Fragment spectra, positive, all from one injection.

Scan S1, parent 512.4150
strong (>30%): 327.2022 [C14H31O8+] 512.4159 [C26H58NO8+ (precursor)]
medium (5-30%): 89.0616 133.0864 [C6H13O3+] 177.1123 [C8H17O4+] 495.3888 [C26H55O8+]
weak (<5%): 221.1390 239.1483 283.1757 [C12H27O7+]
ID: Ion C26H58NO8+, likely [M+NH4]+ of C26H54O8; structure open. Likely class: Organooxygen compounds. It comes off at 97 s.
Ranked candidates for C26H54O8 [M+NH4]+: Dodecylheptaglycol, CCCCCCCCCCCCOCCOCCOCCOCCOCCOCCOCCO, p=0.18 | CCCCCCCCCCC(C)OCCOCCOCCOCCOCCOCCOCCO (in silico), p=0.07 | CCCCCCCC(CCCC)OCCOCCOCCOCCOCCOCCOCCO, p=0.06 | not listed, p=0.69

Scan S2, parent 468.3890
strong (>30%): 283.1758 [C12H27O7+] 451.3637 [C24H51O7+] 468.3895 [C24H54NO7+ (precursor)]
medium (5-30%): 89.0612 133.0863 177.1123
weak (<5%): 195.1222 239.1495
ID: Ion C24H54NO7+, likely [M+NH4]+ of C24H50O7; structure open. Likely class: Organooxygen compounds. It comes off at 99 s.
Ranked candidates for C24H50O7 [M+NH4]+: Hexaethylene glycol monododecyl ether, CCCCCCCCCCCCOCCOCCOCCOCCOCCOCCO, p=0.45 | CCCCCCCCCCC(C)OCCOCCOCCOCCOCCOCCO (in silico), p=0.04 | CCCCCCCC(CCCC)OCCOCCOCCOCCOCCOCCO, p=0.03 | not listed, p=0.48

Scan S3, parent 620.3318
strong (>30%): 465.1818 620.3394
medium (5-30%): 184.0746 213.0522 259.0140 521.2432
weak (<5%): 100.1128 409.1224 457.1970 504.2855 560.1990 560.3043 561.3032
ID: No confident match or formula. It comes off at 110 s.

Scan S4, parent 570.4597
strong (>30%): 371.2271 [C16H35O9+] 570.4550 [C29H64NO9+ (precursor)]
medium (5-30%): 89.0608 [C4H9O2+] 133.0857 [C6H13O3+] 177.1116 [C8H17O4+] 512.3599 553.4296 [C29H61O9+]
weak (<5%): 221.1375 [C10H21O5+] 265.1638 283.1755 327.2010 [C14H31O8+] 511.2797 568.6403
ID: Ion C29H64NO9+, likely [M+NH4]+ of C29H60O9; structure open. Likely class: Organooxygen compounds. It comes off at 113 s.
Ranked candidates for C29H60O9 [M+NH4]+: CCCCCCCCCCCC(C)OCCOCCOCCOCCOCCOCCOCCOCCO, p=0.23 | CCCCCCCCCCCCCOCCOCCOCCOCCOCCOCCOCCOCCO, p=0.06 | CCCCCCC(CCCCCC)OCCOCCOCCOCCOCCOCCOCCOCCO (in silico), p=0.03 | not listed, p=0.68

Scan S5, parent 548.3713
strong (>30%): 531.2737 548.3680 [C28H55NO7P+ (precursor)]
medium (5-30%): 104.1081 [C5H14NO+] 119.0858 [C9H11+] 184.0736 [C5H15NO4P+] 489.2371 530.3590 [C28H53NO6P+]
weak (<5%): 86.0991 133.0653 [C9H9O+] 235.1488 263.1286 [C15H19O4+] 307.1173 313.1194 365.3060 397.2050 407.3213 411.1745 447.1921 503.2575
ID: LPC 20:2, C28H54NO7P, [M+H]+; lysophosphatidylcholine by its class-specific fragments. It comes off at 115 s.

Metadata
Organism: Homo sapiens
Study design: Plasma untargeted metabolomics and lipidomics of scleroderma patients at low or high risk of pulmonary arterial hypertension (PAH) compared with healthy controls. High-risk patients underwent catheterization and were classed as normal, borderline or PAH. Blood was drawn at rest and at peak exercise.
Material: plasma
Method: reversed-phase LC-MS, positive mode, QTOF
Clinical group: scleroderma with PAH
Treatment: rest
Project: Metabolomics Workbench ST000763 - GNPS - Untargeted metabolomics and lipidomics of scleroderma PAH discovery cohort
